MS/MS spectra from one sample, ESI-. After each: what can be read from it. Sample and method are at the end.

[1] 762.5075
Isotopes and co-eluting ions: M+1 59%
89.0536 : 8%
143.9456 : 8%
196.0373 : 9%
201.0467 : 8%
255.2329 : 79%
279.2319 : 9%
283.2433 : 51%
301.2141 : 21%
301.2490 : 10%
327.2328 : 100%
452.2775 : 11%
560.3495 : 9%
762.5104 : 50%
phosphatidylethanolamine; PE 16:0_22:6; C43H74NO8P; [M-H]-. Double-bond positions are not determined. Eluted at 960 s. Collision energy 25.
Peak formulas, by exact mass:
762.5104: C43H73NO8P- (precursor)
560.3495: C32H51NO5P-
452.2775: C21H43NO7P-
327.2328: C22H31O2-
283.2433: C21H31-
279.2319: C18H31O2-
255.2329: C16H31O2-
196.0373: C5H11NO5P-

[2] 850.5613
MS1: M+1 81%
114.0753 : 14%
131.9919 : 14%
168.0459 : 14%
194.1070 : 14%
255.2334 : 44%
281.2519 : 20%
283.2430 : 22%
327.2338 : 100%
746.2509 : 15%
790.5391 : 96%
PC 16:0_22:6, C46H80NO8P, [M+HCOO]-; phosphatidylcholine by its class-specific fragments. Chain lengths come from the fragments; sn-positions and double-bond positions are open. Eluted at 955 s. Collision energy 25.
Peak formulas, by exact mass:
790.5391: C45H77NO8P- (C2H4O2 lost)
283.2430: C21H31-
255.2334: C16H31O2-
168.0459: C11H6NO-

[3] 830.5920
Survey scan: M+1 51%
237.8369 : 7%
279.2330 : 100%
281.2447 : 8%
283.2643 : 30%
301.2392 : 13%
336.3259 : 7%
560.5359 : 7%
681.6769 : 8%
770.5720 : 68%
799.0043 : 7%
Level 3: PC 18:0_18:2 | C44H84NO8P | [M+HCOO]-. Double-bond positions are not determined. Eluted at 965 s. Collision energy 25.
Peak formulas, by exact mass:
770.5720: C43H81NO8P- (C2H4O2 lost)
301.2392: C17H33O4-
283.2643: C18H35O2-
279.2330: C18H31O2-

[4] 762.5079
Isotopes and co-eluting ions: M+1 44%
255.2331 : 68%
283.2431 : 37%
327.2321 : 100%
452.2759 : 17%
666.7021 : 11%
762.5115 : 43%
C43H73NO8P-; most likely C43H74NO8P as [M-H]-. No structure assigned. Class: Glycerophospholipids. Estimated probability 1.00. Eluted at 968 s. Collision energy 25.
Peak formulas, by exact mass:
762.5115: C43H73NO8P- (precursor)
327.2321: C22H31O2-
283.2431: C21H31-
255.2331: C16H31O2-

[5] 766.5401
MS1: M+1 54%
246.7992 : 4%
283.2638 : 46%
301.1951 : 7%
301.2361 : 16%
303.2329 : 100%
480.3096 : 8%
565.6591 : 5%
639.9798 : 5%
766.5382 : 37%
C43H77NO8P-; most likely C43H78NO8P as [M-H]-. No structure assigned. Estimated probability 1.00. Eluted at 953 s. Collision energy 25.
Peak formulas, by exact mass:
766.5382: C43H77NO8P- (precursor)
480.3096: C23H47NO7P-
303.2329: C20H31O2-
301.1951: C23H25-
283.2638: C18H35O2-

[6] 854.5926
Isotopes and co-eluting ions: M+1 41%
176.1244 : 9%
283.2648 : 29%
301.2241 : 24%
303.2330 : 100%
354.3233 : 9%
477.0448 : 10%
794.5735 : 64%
phosphatidylcholine; PC 18:0_20:4; C46H84NO8P; [M+HCOO]-. Chain lengths come from the fragments; sn-positions and double-bond positions are open. Eluted at 965 s. Collision energy 25.
Peak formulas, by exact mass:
303.2330: C20H31O2-
283.2648: C18H35O2-

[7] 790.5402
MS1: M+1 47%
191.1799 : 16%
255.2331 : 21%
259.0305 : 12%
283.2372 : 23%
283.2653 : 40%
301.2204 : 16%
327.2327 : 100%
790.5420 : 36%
C45H77NO8P-; most likely C45H78NO8P as [M-H]-. No structure assigned. Class: Glycerophospholipids. Estimated probability 0.97. Eluted at 969 s. Collision energy 25.
Peak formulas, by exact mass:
790.5420: C45H77NO8P- (precursor)
327.2327: C22H31O2-
255.2331: C16H31O2-
191.1799: C14H23-

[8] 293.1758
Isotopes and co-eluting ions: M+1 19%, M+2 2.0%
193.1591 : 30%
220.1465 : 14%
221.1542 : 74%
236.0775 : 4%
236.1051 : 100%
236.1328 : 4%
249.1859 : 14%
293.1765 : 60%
Composition C17H25O4-; not identified further. Estimated probability 1.00. Eluted at 954 s. Collision energy 25.
Peak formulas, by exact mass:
293.1765: C17H25O4- (precursor)
249.1859: C16H25O2- (CO2 lost)
236.1051: C13H16O4-•
221.1542: C14H21O2- (C3H4O2 lost)
220.1465: C14H20O2-•
193.1591: C13H21O-

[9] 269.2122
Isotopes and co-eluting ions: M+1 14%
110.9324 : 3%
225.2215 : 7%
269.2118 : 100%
Composition C16H29O3-; not identified further. Class: Fatty Acyls. Estimated probability 0.99. Eluted at 943 s. Collision energy 25.
Peak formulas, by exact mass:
269.2118: C16H29O3- (precursor)
225.2215: C15H29O- (CO2 lost)

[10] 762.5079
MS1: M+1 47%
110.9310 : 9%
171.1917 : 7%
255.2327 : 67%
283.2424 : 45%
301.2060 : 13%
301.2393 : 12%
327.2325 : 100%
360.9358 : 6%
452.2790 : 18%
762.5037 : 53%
C43H73NO8P-; most likely C43H74NO8P as [M-H]-. No structure assigned. Estimated probability 0.99. Eluted at 946 s. Collision energy 25.
Peak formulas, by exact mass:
762.5037: C43H73NO8P- (precursor)
327.2325: C22H31O2-
283.2424: C21H31-
255.2327: C16H31O2-

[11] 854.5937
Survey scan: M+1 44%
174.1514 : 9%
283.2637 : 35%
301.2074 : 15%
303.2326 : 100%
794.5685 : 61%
Fragments are those of a phosphatidylcholine. Mass fits PC 18:0_20:4, C46H84NO8P, as [M+HCOO]-. Chain lengths come from the fragments; sn-positions and double-bond positions are open. Eluted at 947 s. Collision energy 25.
Peak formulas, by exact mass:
794.5685: C45H81NO8P- (C2H4O2 lost)
303.2326: C20H31O2-
283.2637: C18H35O2-

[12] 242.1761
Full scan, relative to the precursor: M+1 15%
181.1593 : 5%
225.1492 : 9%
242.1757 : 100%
C13H24NO3-; most likely C13H25NO3 as [M-H]-. No structure assigned. Estimated probability 0.99. Eluted at 955 s. Collision energy 25.
Peak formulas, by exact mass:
242.1757: C13H24NO3- (precursor)
225.1492: C13H21O3- (NH3 lost)
181.1593: C12H21O- (CH3NO2 lost)
Structure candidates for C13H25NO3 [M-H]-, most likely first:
17% 13-amino-13-oxotridecanoic acid, NC(=O)CCCCCCCCCCCC(=O)O (in silico)
83% something else

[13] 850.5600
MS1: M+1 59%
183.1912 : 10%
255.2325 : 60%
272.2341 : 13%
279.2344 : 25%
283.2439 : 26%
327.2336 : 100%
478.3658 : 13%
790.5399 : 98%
Head-group and chain ions give phosphatidylcholine: PC 16:0_22:6, C46H80NO8P, [M+HCOO]-. Double-bond positions are not determined. Eluted at 947 s. Collision energy 25.
Peak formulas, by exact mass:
790.5399: C45H77NO8P- (C2H4O2 lost)
478.3658: C25H53NO5P-
327.2336: C22H31O2-
255.2325: C16H31O2-

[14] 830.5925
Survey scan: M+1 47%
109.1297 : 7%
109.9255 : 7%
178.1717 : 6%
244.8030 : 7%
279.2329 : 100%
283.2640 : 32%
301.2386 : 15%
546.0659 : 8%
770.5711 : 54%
Lipid: PC 18:0_18:2 (C44H84NO8P, [M+HCOO]-). Eluted at 948 s. Collision energy 25.
Peak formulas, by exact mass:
770.5711: C43H81NO8P- (C2H4O2 lost)
301.2386: C17H33O4-
283.2640: C18H35O2-
279.2329: C18H31O2-

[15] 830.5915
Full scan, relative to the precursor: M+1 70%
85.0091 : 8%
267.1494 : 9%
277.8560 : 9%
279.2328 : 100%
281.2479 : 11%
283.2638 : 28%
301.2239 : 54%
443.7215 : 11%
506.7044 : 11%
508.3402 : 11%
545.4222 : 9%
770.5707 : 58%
Level 3: PC 36:2 | C44H84NO8P | [M+HCOO]-. Eluted at 958 s. Collision energy 25.
Peak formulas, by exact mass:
770.5707: C43H81NO8P- (C2H4O2 lost)
545.4222: C34H57O5-
508.3402: C25H51NO7P-
283.2638: C18H35O2-
281.2479: C18H33O2-
279.2328: C18H31O2-

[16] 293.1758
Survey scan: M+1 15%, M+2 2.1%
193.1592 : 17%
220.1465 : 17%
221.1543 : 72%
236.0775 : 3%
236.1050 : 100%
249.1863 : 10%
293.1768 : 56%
Composition C17H25O4-; not identified further. Estimated probability 1.00. Eluted at 947 s. Collision energy 25.
Peak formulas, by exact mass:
293.1768: C17H25O4- (precursor)
249.1863: C16H25O2- (CO2 lost)
236.1050: C13H16O4-•
221.1543: C14H21O2- (C3H4O2 lost)
220.1465: C14H20O2-•
193.1592: C13H21O-

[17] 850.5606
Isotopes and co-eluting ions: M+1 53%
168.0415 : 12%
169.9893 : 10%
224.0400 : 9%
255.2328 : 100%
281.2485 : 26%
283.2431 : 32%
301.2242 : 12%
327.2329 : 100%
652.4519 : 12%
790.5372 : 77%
Fragments are those of a phosphatidylcholine. Mass fits PC 16:0_22:6, C46H80NO8P, as [M+HCOO]-. Eluted at 963 s. Collision energy 25.
Peak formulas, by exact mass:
790.5372: C45H77NO8P- (C2H4O2 lost)
327.2329: C22H31O2-
283.2431: C21H31-
281.2485: C18H33O2-
255.2328: C16H31O2-

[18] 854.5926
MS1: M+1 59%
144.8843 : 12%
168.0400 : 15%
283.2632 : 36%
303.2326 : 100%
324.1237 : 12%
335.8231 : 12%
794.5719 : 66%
Lipid: PC 18:0_20:4 (C46H84NO8P, [M+HCOO]-). Chain lengths come from the fragments; sn-positions and double-bond positions are open. Eluted at 957 s. Collision energy 25.
Peak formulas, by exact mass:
794.5719: C45H81NO8P- (C2H4O2 lost)
324.1237: C19H18NO4-
303.2326: C20H31O2-
283.2632: C18H35O2-

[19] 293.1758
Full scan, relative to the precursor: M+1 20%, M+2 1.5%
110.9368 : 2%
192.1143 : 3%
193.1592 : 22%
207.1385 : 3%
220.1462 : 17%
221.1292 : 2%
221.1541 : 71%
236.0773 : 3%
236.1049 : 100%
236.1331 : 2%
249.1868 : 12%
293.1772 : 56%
Level 4: C17H25O4-. Eluted at 962 s. Collision energy 25.
Peak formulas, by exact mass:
293.1772: C17H25O4- (precursor)
249.1868: C16H25O2- (CO2 lost)
236.1049: C13H16O4-•
221.1541: C14H21O2- (C3H4O2 lost)
220.1462: C14H20O2-•
193.1592: C13H21O-

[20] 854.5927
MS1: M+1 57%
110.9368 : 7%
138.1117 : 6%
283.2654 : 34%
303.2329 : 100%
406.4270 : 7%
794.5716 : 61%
PC 18:0_20:4, C46H84NO8P, [M+HCOO]-; phosphatidylcholine by its class-specific fragments. Double-bond positions are not determined. Eluted at 940 s. Collision energy 25.
Peak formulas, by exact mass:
794.5716: C45H81NO8P- (C2H4O2 lost)
303.2329: C20H31O2-

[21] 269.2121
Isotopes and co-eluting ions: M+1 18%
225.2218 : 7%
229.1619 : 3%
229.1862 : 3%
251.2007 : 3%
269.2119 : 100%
Composition C16H29O3-; not identified further. Estimated probability 0.97. Eluted at 963 s. Collision energy 25.
Peak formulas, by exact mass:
269.2119: C16H29O3- (precursor)
251.2007: C16H27O2- (H2O lost)
225.2218: C15H29O- (CO2 lost)

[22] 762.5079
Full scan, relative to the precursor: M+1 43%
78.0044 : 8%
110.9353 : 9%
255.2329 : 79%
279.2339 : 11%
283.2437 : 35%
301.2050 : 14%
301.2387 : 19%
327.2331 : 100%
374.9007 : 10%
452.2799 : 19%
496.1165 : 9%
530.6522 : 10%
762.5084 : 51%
C43H73NO8P-; most likely C43H74NO8P as [M-H]-. No structure assigned. Estimated probability 0.97. Eluted at 953 s. Collision energy 25.
Peak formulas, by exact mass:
762.5084: C43H73NO8P- (precursor)
452.2799: C28H38NO4-
327.2331: C22H31O2-
301.2387: C17H33O4-
301.2050: C19H27NO2-•
283.2437: C21H31-
255.2329: C16H31O2-

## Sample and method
MS platform: Thermo Q Exactive Plus Orbitrap
Run type: pooled QC
Method: negative mode, reversed phase C18
Sample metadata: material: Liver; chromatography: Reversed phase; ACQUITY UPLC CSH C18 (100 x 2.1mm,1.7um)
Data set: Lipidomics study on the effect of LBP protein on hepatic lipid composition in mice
